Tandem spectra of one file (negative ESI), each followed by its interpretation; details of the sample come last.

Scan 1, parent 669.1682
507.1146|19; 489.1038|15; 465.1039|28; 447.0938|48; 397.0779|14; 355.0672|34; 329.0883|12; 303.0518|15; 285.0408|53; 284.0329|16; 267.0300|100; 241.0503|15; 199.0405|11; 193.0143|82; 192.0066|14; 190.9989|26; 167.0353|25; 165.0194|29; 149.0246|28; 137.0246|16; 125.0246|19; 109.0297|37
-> Ion C29H33O18-, likely [M-H]- of C29H34O18; structure open. Estimated probability 0.98. Energy setting: 27.5.
Peak formulas, by exact mass: 109.0297 = C6H5O2- | 125.0246 = C6H5O3- | 137.0246 = C7H5O3- | 149.0246 = C8H5O3- | 165.0194 = C8H5O4- | 167.0353 = C8H7O4- | 193.0143 = C9H5O5- | 199.0405 = C12H7O3- | 241.0503 = C14H9O4- | 284.0329 = C15H8O6-• | 285.0408 = C15H9O6- | 303.0518 = C15H11O7- | 329.0883 = C14H17O9- | 355.0672 = C15H15O10- | 397.0779 = C17H17O11- | 447.0938 = C21H19O11- | 465.1039 = C21H21O12- | 489.1038 = C23H21O12- loss of C6H12O6 | 507.1146 = C23H23O13- loss of C6H10O5

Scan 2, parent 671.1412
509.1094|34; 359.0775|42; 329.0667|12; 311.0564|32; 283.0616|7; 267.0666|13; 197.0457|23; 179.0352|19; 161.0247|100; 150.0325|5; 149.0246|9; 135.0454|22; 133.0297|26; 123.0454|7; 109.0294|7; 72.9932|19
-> Composition C35H27O14-; not identified further. Estimated probability 0.99. Energy setting: 27.5.
Peak formulas, by exact mass: 72.9932 = C2HO3- | 109.0294 = C6H5O2- | 123.0454 = C7H7O2- | 133.0297 = C8H5O2- | 135.0454 = C8H7O2- | 149.0246 = C8H5O3- | 161.0247 = C9H5O3- | 179.0352 = C9H7O4- | 197.0457 = C9H9O5- | 267.0666 = C16H11O4- | 283.0616 = C16H11O5- | 311.0564 = C17H11O6- | 329.0667 = C17H13O7- | 359.0775 = C18H15O8- | 509.1094 = C26H21O11- loss of C9H6O3

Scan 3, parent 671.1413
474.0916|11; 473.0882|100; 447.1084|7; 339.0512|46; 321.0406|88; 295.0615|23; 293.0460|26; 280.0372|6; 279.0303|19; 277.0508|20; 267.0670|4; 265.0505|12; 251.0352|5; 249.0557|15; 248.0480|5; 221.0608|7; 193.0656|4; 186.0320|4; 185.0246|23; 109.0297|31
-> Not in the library, but it fragments like Salvianolic acid E (O=C(C=Cc1ccc(O)c(O)c1C(=Cc1ccc(O)c(O)c1)C(=O)OC(Cc1ccc(O)c(O)c1)C(=O)O)OC(Cc1ccc(O)c(O)c1)C(=O)O) offset by -46.0055 = -CH2O2. Formula C35H28O14, [M-H]-. Treat the relationship as a lead only. Energy setting: 27.5.
Peak formulas, by exact mass: 109.0297 = C6H5O2- | 193.0656 = C14H9O- | 221.0608 = C15H9O2- | 249.0557 = C16H9O3- | 265.0505 = C16H9O4- | 267.0670 = C16H11O4- | 277.0508 = C17H9O4- | 293.0460 = C17H9O5- | 295.0615 = C17H11O5- | 339.0512 = C18H11O7- | 473.0882 = C26H17O9- loss of C9H10O5

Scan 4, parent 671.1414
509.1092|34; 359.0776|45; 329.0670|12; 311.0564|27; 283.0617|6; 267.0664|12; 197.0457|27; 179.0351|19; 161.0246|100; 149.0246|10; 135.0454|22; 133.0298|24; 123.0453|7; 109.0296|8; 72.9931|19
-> Composition C35H27O14-; not identified further. Estimated probability 0.99. Energy setting: 27.5.
Peak formulas, by exact mass: 72.9931 = C2HO3- | 109.0296 = C6H5O2- | 123.0453 = C7H7O2- | 133.0298 = C8H5O2- | 135.0454 = C8H7O2- | 149.0246 = C8H5O3- | 161.0246 = C9H5O3- | 179.0351 = C9H7O4- | 197.0457 = C9H9O5- | 267.0664 = C16H11O4- | 283.0617 = C16H11O5- | 311.0564 = C17H11O6- | 329.0670 = C17H13O7- | 359.0776 = C18H15O8- | 509.1092 = C26H21O11- loss of C9H6O3

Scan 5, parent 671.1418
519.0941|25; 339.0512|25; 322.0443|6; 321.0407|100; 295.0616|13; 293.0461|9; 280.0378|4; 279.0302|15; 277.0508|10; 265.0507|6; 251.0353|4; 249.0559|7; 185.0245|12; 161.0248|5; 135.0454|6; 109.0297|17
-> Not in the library, but it fragments like Salvianolic acid E (O=C(C=Cc1ccc(O)c(O)c1C(=Cc1ccc(O)c(O)c1)C(=O)OC(Cc1ccc(O)c(O)c1)C(=O)O)OC(Cc1ccc(O)c(O)c1)C(=O)O) offset by -46.0055 = -CH2O2. That gives C35H28O14 ([M-H]-). Energy setting: 27.5.
Peak formulas, by exact mass: 109.0297 = C6H5O2- | 135.0454 = C8H7O2- | 249.0559 = C16H9O3- | 265.0507 = C16H9O4- | 277.0508 = C17H9O4- | 293.0461 = C17H9O5- | 295.0616 = C17H11O5- | 339.0512 = C18H11O7- | 519.0941 = C27H19O11- loss of C8H8O3

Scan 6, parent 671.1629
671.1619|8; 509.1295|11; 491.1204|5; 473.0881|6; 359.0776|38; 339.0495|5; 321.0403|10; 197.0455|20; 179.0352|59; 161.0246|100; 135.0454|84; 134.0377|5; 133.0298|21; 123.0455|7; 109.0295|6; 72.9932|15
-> Composition C32H31O16-; not identified further. Estimated probability 0.91. Energy setting: 27.5.
Peak formulas, by exact mass: 72.9932 = C2HO3- | 109.0295 = C6H5O2- | 123.0455 = C7H7O2- | 133.0298 = C8H5O2- | 135.0454 = C8H7O2- | 161.0246 = C9H5O3- | 179.0352 = C9H7O4- | 197.0455 = C9H9O5- | 359.0776 = C18H15O8- | 473.0881 = C26H17O9- loss of C6H14O7 | 491.1204 = C23H23O12- loss of C9H8O4 | 509.1295 = C23H25O13- loss of C9H6O3 | 671.1619 = C32H31O16- precursor

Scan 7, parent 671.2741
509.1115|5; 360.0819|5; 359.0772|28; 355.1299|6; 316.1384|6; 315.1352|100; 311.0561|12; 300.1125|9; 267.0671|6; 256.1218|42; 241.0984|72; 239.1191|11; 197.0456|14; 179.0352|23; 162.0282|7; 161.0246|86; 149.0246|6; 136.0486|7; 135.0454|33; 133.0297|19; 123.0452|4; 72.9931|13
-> Unassigned. Energy setting: 27.5.

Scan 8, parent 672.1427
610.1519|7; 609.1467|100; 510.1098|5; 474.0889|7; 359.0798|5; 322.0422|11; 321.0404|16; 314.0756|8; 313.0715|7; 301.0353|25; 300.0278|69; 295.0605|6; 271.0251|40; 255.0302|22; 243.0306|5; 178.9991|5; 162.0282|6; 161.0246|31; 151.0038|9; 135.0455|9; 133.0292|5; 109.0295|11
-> Not annotated. Energy setting: 27.5.
